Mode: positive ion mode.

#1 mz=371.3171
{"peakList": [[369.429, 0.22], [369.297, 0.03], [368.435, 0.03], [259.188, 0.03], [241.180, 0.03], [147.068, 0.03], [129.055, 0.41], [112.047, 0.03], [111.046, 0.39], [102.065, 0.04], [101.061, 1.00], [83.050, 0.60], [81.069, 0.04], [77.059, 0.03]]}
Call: Likely formula C22H42O4 ([M+H]+, ion C22H43O4+). It comes off at 4.8 min.
Peak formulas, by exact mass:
- 129.055 C6H9O3+
- 111.046 C6H7O2+
- 101.061 C5H9O2+
- 83.050 C5H7O+
Ranked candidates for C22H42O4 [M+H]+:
- Dioctyl adipate, CCCCCCCCOC(=O)CCCCC(=O)OCCCCCCCC (0.49)
- Di(2-ethylhexyl) adipate, CCCCC(CC)COC(=O)CCCCC(=O)OCC(CC)CCCC (0.17)
- dioctan-2-yl hexanedioate, CCCCCCC(C)OC(=O)CCCCC(=O)OC(C)CCCCCC (0.04)
- bis(6-methylheptyl) hexanedioate, CC(C)CCCCCOC(=O)CCCCC(=O)OCCCCCC(C)C (0.04)
- not listed (0.26)

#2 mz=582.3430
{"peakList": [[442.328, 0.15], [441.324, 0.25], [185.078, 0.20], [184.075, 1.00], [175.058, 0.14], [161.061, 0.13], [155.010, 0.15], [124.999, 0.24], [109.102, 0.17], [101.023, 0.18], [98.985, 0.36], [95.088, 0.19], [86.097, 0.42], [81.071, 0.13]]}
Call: Composition C27H53NO10P+; not identified further. It comes off at 3.6 min.
Peak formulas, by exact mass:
- 442.328 C21H49NO6P+
- 441.324 C25H45O6+
- 161.061 C10H9O2+
- 155.010 C3H8O5P+
- 124.999 C2H6O4P+
- 109.102 C8H13+
- 101.023 C4H5O3+
- 98.985 H4O4P+
- 86.097 C5H12N+
- 81.071 C6H9+

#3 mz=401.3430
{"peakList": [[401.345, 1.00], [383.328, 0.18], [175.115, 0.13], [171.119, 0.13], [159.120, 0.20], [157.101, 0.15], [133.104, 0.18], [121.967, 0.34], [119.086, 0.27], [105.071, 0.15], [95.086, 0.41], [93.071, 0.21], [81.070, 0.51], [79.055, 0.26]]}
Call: Composition C27H45O2+; not identified further. It comes off at 4.5 min.
Peak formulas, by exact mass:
- 401.345 precursor
- 383.328 C27H43O+ (loss of H2O)
- 157.101 C12H13+
- 119.086 C9H11+
- 105.071 C8H9+
- 95.086 C7H11+
- 93.071 C7H9+
- 81.070 C6H9+
- 79.055 C6H7+
Ranked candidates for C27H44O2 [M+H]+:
- alfacalcidol, C=C1C(=CC=C2CCCC3(C)C2CCC3C(C)CCCC(C)C)CC(O)CC1O (0.32)
- 7-Oxocholesterol, CC(C)CCCC(C)C1CCC2C3C(=O)C=C4CC(O)CCC4(C)C3CCC12C (0.08)
- cholesta-5,7-dien-3beta,25-diol, CC(CCCC(C)(C)O)C1CCC2C3=CC=C4CC(O)CCC4(C)C3CCC21C (0.04)
- not listed (0.56)

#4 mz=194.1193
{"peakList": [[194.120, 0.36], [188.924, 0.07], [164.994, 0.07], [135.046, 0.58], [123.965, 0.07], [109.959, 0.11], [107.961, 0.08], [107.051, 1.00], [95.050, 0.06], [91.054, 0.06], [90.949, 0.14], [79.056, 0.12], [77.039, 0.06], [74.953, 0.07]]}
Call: Composition C11H16NO2+; not identified further. It comes off at 2.5 min.
Peak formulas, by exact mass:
- 194.120 precursor
- 107.051 C7H7O+ (loss of C4H9NO)
- 95.050 C6H7O+ (loss of C5H9NO)
- 91.054 C7H7+
- 77.039 C6H5+

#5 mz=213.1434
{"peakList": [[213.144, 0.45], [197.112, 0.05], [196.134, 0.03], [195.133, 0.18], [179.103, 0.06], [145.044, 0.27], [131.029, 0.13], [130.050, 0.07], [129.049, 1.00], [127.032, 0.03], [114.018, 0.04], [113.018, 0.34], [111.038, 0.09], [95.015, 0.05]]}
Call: Not annotated. It comes off at 2.8 min.

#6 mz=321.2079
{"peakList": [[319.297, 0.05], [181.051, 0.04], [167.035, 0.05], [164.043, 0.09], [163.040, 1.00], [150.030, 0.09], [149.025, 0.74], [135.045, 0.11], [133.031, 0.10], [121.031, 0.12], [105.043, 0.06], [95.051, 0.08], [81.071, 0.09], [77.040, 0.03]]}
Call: Likely formula C19H28O4 ([M+H]+, ion C19H29O4+). Likely class: Benzene and substituted derivatives. It comes off at 4.2 min.
Peak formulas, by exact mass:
- 167.035 C8H7O4+
- 163.040 C9H7O3+
- 149.025 C8H5O3+
- 135.045 C8H7O2+
- 81.071 C6H9+

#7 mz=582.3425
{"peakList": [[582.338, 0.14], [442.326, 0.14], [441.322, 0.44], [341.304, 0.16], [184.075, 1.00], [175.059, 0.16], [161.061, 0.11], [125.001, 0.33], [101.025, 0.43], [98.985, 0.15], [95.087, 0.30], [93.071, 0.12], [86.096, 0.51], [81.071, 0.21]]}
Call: Composition C27H53NO10P+; not identified further. It comes off at 3.6 min.
Peak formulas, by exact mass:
- 582.338 precursor
- 441.322 C25H45O6+
- 341.304 C21H41O3+
- 175.059 C7H11O5+
- 161.061 C10H9O2+
- 125.001 C2H6O4P+
- 101.025 C4H5O3+
- 98.985 H4O4P+
- 93.071 C7H9+
- 86.096 C5H12N+
- 81.071 C6H9+

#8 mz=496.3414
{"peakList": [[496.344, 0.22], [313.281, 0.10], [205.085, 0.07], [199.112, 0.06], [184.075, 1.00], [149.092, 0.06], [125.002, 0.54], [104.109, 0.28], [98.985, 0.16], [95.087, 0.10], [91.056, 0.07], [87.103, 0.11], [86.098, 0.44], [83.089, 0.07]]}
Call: Composition C24H51NO7P+; not identified further. It comes off at 3.1 min.
Peak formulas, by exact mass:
- 496.344 precursor
- 205.085 C12H13O3+
- 199.112 C14H15O+
- 104.109 C5H14NO+
- 98.985 H4O4P+

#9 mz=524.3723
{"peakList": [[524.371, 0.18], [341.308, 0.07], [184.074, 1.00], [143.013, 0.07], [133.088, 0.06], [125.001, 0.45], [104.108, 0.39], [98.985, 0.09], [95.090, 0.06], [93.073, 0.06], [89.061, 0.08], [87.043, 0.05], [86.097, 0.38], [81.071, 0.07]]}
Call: lysophosphatidylcholine; LPC 18:0; C26H54NO7P; [M+H]+. Branching and the place of the chain on the backbone are not determined. It comes off at 3.9 min.
Peak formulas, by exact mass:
- 524.371 precursor
- 125.001 C2H6O4P+
- 104.108 C5H14NO+
- 98.985 H4O4P+
- 87.043 C4H7O2+
- 86.097 C5H12N+
- 81.071 C6H9+

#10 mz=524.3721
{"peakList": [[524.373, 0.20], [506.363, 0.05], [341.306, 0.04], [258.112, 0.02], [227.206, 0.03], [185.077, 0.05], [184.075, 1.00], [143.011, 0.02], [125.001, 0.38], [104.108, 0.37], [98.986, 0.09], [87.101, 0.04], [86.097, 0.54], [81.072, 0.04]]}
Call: [M+H]+ of LPC 18:0, C26H54NO7P (rule-based lipid annotation). It comes off at 3.5 min.
Peak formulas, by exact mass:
- 524.373 precursor
- 506.363 C26H53NO6P+ (loss of H2O)
- 341.306 C21H41O3+
- 125.001 C2H6O4P+
- 104.108 C5H14NO+
- 98.986 H4O4P+
- 86.097 C5H12N+

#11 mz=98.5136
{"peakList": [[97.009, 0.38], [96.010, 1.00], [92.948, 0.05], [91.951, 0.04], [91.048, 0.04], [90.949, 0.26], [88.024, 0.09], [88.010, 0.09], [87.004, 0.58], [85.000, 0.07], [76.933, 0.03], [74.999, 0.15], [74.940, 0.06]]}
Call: No annotation. It comes off at 4.0 min.

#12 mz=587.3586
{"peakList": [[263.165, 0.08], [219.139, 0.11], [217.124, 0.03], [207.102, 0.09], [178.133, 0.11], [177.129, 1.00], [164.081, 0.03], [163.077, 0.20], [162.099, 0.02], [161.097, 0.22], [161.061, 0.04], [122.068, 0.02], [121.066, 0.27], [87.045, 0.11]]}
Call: C34H50O8, [M+H]+: Cc1cc(CCC(=O)OCCOCCOCCOC(=O)CCc2cc(C)c(O)c(C(C)(C)C)c2)cc(C(C)(C)C)c1O or an isomer (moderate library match). It comes off at 4.0 min.
Peak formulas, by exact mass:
- 219.139 C14H19O2+
- 177.129 C12H17O+
- 163.077 C10H11O2+
- 161.097 C11H13O+
- 121.066 C8H9O+
- 87.045 C4H7O2+

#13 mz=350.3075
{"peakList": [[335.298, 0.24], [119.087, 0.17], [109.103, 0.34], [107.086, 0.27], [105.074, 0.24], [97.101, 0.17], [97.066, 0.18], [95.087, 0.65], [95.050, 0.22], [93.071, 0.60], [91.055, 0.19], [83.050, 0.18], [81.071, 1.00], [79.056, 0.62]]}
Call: Composition C22H40NO2+; not identified further. It comes off at 4.3 min.
Peak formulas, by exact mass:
- 107.086 C8H11+
- 97.101 C7H13+
- 97.066 C6H9O+
- 95.087 C7H11+
- 95.050 C6H7O+
- 93.071 C7H9+
- 91.055 C7H7+
- 83.050 C5H7O+
- 81.071 C6H9+
- 79.056 C6H7+

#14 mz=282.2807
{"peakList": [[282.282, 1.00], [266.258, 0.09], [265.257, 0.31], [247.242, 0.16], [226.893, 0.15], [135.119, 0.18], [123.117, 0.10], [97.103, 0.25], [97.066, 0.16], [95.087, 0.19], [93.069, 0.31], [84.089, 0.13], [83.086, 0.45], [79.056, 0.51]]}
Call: Composition C18H36NO+; not identified further. It comes off at 4.2 min.
Peak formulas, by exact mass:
- 282.282 precursor
- 247.242 C18H31+ (loss of H2O + NH3)
- 123.117 C9H15+
- 97.103 C7H13+
- 97.066 C6H9O+
- 95.087 C7H11+
- 93.069 C7H9+
- 83.086 C6H11+
- 79.056 C6H7+

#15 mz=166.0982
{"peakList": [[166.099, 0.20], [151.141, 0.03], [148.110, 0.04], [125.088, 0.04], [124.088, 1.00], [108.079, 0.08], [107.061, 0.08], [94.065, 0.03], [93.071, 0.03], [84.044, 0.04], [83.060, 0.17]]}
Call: Likely formula C8H11N3O ([M+H]+, ion C8H12N3O+). Likely class: Organonitrogen compounds. It comes off at 6.0 min.
Peak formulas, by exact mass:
- 166.099 precursor
- 124.088 C6H10N3+ (loss of C2H2O)
- 108.079 C7H10N+ (loss of CH2N2O)
- 107.061 C6H7N2+ (loss of C2H5NO)
- 83.060 C4H7N2+ (loss of C4H5NO)
Ranked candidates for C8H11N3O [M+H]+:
- N-(4,6-dimethylpyrimidin-2-yl)acetamide, CC(=O)Nc1nc(C)cc(C)n1 (0.05)
- N-(2,5-dimethylpyrimidin-4-yl)acetamide, CC(=O)Nc1nc(C)ncc1C (in silico) (0.05)
- not listed (0.90)

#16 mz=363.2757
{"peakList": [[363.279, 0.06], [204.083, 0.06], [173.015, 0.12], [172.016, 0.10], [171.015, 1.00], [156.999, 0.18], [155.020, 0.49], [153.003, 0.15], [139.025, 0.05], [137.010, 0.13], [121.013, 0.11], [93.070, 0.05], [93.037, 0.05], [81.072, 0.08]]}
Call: No confident match or formula. It comes off at 4.4 min.

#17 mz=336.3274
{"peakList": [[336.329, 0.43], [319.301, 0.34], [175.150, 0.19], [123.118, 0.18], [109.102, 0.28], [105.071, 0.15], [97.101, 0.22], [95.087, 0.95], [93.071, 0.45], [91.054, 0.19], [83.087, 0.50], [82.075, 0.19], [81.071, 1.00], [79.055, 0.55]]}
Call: Composition C22H42NO+; not identified further. It comes off at 4.5 min.
Peak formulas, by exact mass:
- 336.329 precursor
- 319.301 C22H39O+ (loss of NH3)
- 175.150 C13H19+
- 123.118 C9H15+
- 109.102 C8H13+
- 105.071 C8H9+
- 97.101 C7H13+
- 95.087 C7H11+
- 93.071 C7H9+
- 91.054 C7H7+
- 83.087 C6H11+
- 81.071 C6H9+
- 79.055 C6H7+

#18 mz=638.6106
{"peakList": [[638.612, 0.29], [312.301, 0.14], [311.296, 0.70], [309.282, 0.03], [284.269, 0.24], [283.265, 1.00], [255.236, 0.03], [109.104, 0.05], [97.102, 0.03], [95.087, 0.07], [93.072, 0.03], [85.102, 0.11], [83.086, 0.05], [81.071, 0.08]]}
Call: Composition C40H80NO4+; not identified further. It comes off at 5.0 min.
Peak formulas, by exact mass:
- 638.612 precursor
- 311.296 C20H39O2+
- 283.265 C18H35O2+
- 95.087 C7H11+
- 85.102 C6H13+
- 83.086 C6H11+
- 81.071 C6H9+

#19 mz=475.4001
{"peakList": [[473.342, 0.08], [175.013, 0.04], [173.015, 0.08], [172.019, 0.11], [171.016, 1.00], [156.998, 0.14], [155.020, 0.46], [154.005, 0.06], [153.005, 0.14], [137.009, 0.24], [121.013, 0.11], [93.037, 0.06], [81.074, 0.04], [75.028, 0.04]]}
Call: Not annotated. It comes off at 5.5 min.

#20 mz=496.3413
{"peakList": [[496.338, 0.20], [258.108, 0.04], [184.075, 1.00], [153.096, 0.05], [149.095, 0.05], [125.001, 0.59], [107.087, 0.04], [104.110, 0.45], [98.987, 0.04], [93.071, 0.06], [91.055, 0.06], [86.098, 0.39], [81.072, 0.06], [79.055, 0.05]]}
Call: Composition C24H51NO7P+; not identified further. It comes off at 3.6 min.
Peak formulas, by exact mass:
- 496.338 precursor
- 258.108 C8H21NO6P+
- 149.095 C10H13O+
- 125.001 C2H6O4P+
- 107.087 C8H11+
- 93.071 C7H9+
- 91.055 C7H7+
- 79.055 C6H7+

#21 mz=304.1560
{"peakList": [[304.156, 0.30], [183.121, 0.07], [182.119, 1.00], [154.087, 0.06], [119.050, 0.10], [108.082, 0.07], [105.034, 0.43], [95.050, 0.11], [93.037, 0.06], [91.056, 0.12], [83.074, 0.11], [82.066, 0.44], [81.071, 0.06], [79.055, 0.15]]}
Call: [M+H]+ of C17H21NO4. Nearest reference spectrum Cocaine, COC(=O)C1C(OC(=O)c2ccccc2)CC2CCC1N2C; the fit is partial, so an isomer is as likely. It comes off at 2.7 min.
Peak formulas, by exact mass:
- 304.156 precursor
- 182.119 C10H16NO2+
- 154.087 C8H12NO2+
- 119.050 C8H7O+
- 108.082 C7H10N+
- 105.034 C7H5O+
- 82.066 C5H8N+
- 81.071 C6H9+
- 79.055 C6H7+

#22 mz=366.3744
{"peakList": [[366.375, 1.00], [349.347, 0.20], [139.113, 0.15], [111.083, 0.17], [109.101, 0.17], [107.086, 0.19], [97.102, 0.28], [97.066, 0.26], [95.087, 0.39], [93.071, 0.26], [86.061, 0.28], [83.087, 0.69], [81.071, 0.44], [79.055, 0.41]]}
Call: Likely formula C24H47NO ([M+H]+, ion C24H48NO+). It comes off at 4.9 min.
Peak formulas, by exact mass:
- 366.375 precursor
- 349.347 C24H45O+ (loss of NH3)
- 139.113 C9H15O+
- 109.101 C8H13+
- 107.086 C8H11+
- 97.102 C7H13+
- 97.066 C6H9O+
- 95.087 C7H11+
- 93.071 C7H9+
- 86.061 C4H8NO+
- 83.087 C6H11+
- 81.071 C6H9+
- 79.055 C6H7+

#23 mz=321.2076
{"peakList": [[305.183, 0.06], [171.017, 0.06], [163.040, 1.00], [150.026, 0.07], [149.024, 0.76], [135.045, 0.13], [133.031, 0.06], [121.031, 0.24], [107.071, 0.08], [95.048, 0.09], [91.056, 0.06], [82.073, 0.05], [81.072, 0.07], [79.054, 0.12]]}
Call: Likely formula C19H28O4 ([M+H]+, ion C19H29O4+). Likely class: Benzene and substituted derivatives. It comes off at 4.3 min.
Peak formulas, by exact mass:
- 163.040 C9H7O3+
- 149.024 C8H5O3+
- 135.045 C8H7O2+
- 107.071 C4H11O3+
- 95.048 C6H7O+
- 91.056 C7H7+
- 79.054 C6H7+

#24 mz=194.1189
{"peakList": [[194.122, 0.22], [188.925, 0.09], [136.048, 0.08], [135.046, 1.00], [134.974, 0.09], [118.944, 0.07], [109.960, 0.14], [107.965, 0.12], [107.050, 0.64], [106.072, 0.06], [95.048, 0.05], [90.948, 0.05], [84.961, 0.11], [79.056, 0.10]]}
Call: Composition C11H16NO2+; not identified further. It comes off at 2.5 min.
Peak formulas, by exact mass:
- 135.046 C8H7O2+ (loss of C3H9N)
- 107.050 C7H7O+ (loss of C4H9NO)
- 95.048 C6H7O+ (loss of C5H9NO)
- 79.056 C6H7+

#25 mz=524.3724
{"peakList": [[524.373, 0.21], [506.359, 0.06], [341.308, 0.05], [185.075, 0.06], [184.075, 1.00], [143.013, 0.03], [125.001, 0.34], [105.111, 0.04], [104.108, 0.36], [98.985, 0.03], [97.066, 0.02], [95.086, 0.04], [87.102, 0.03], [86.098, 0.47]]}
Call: LPC 18:0, C26H54NO7P, [M+H]+; lysophosphatidylcholine by its class-specific fragments. It comes off at 3.5 min.
Peak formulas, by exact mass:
- 524.373 precursor
- 506.359 C26H53NO6P+ (loss of H2O)
- 125.001 C2H6O4P+
- 104.108 C5H14NO+
- 86.098 C5H12N+

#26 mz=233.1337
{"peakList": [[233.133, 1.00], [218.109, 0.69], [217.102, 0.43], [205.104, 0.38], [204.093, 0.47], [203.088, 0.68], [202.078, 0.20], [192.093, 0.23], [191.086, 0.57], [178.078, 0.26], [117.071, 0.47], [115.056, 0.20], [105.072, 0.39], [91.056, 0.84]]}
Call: Composition C18H17+; not identified further. It comes off at 2.9 min.
Peak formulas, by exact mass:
- 233.133 precursor
- 217.102 C17H13+ (loss of CH4)
- 191.086 C15H11+ (loss of C3H6)
- 117.071 C9H9+
- 91.056 C7H7+

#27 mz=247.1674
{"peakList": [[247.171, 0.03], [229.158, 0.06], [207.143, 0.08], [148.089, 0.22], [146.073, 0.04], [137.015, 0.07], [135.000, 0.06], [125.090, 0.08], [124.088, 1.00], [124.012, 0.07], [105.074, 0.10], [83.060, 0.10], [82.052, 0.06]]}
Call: Composition C12H19N6+; not identified further. It comes off at 4.8 min.
Peak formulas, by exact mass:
- 148.089 C8H10N3+ (loss of C4H9N3)
- 124.088 C6H10N3+
- 83.060 C4H7N2+

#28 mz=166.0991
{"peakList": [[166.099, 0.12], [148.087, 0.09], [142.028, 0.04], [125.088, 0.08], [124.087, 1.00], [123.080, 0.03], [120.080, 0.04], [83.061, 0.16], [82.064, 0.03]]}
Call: Likely formula C8H11N3O ([M+H]+, ion C8H12N3O+). Likely class: Organonitrogen compounds. It comes off at 5.8 min.
Peak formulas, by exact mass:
- 166.099 precursor
- 148.087 C8H10N3+ (loss of H2O)
- 124.087 C6H10N3+ (loss of C2H2O)
- 83.061 C4H7N2+ (loss of C4H5NO)
Ranked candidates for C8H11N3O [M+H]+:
- N-(4,6-dimethylpyrimidin-2-yl)acetamide, CC(=O)Nc1nc(C)cc(C)n1 (0.05)
- N-(2,5-dimethylpyrimidin-4-yl)acetamide, CC(=O)Nc1nc(C)ncc1C (in silico) (0.05)
- not listed (0.90)

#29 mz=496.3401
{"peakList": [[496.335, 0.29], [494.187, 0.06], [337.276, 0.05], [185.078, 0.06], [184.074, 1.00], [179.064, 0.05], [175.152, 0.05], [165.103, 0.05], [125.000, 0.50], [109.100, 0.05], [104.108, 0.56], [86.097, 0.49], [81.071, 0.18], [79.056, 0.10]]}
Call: Fragments are those of a lysophosphatidylcholine. Mass fits LPC 16:0, C24H50NO7P, as [M+H]+. Branching and the place of the chain on the backbone are not determined. It comes off at 3.6 min.
Peak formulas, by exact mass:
- 496.335 precursor
- 337.276 C21H37O3+
- 184.074 C5H15NO4P+
- 125.000 C2H6O4P+
- 109.100 C8H13+
- 104.108 C5H14NO+
- 86.097 C5H12N+
- 81.071 C6H9+
- 79.056 C6H7+

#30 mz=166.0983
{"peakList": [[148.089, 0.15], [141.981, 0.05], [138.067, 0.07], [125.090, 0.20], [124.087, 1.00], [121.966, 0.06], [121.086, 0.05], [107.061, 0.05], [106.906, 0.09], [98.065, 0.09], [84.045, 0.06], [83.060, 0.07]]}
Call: Likely formula C8H11N3O ([M+H]+, ion C8H12N3O+). Likely class: Organonitrogen compounds. It comes off at 5.2 min.
Peak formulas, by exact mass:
- 148.089 C8H10N3+ (loss of H2O)
- 138.067 C6H8N3O+ (loss of C2H4)
- 124.087 C6H10N3+ (loss of C2H2O)
- 107.061 C6H7N2+ (loss of C2H5NO)
- 84.045 C4H6NO+ (loss of C4H6N2)
- 83.060 C4H7N2+ (loss of C4H5NO)
Ranked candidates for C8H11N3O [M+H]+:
- N-(4,6-dimethylpyrimidin-2-yl)acetamide, CC(=O)Nc1nc(C)cc(C)n1 (0.05)
- N-(2,5-dimethylpyrimidin-4-yl)acetamide, CC(=O)Nc1nc(C)ncc1C (in silico) (0.05)
- not listed (0.90)

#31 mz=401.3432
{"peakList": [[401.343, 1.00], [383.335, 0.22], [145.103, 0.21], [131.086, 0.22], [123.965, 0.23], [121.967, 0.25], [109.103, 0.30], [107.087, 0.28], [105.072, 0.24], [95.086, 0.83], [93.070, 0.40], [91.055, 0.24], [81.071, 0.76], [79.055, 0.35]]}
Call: Likely formula C27H44O2 ([M+H]+, ion C27H45O2+). It comes off at 4.4 min.
Peak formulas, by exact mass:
- 401.343 precursor
- 131.086 C10H11+
- 109.103 C8H13+
- 107.087 C8H11+
- 95.086 C7H11+
- 93.070 C7H9+
- 91.055 C7H7+
- 81.071 C6H9+
- 79.055 C6H7+
Ranked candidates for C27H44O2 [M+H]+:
- 7-Oxocholesterol, CC(C)CCCC(C)C1CCC2C3C(=O)C=C4CC(O)CCC4(C)C3CCC12C (0.33)
- alfacalcidol, C=C1C(=CC=C2CCCC3(C)C2CCC3C(C)CCCC(C)C)CC(O)CC1O (0.12)
- 5.alpha.Cholest-7-ene-3.beta.ol-6-one, CC(C)CCCC(C)C1CCC2C3=CC(=O)C4CC(O)CCC4(C)C3CCC21C (0.10)
- CC(C)CCCC(C)C1CCC2C3CCC4C(O)C(=O)C=CC4(C)C3CCC12C (0.09)
- CC(C)CCCC(C)C1CCC2C3CCC4CC(=O)C(=O)CC4(C)C3CCC12C (0.04)
- not listed (0.32)

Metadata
Mass spectrometer: maXis
This injection: run type: blank
Data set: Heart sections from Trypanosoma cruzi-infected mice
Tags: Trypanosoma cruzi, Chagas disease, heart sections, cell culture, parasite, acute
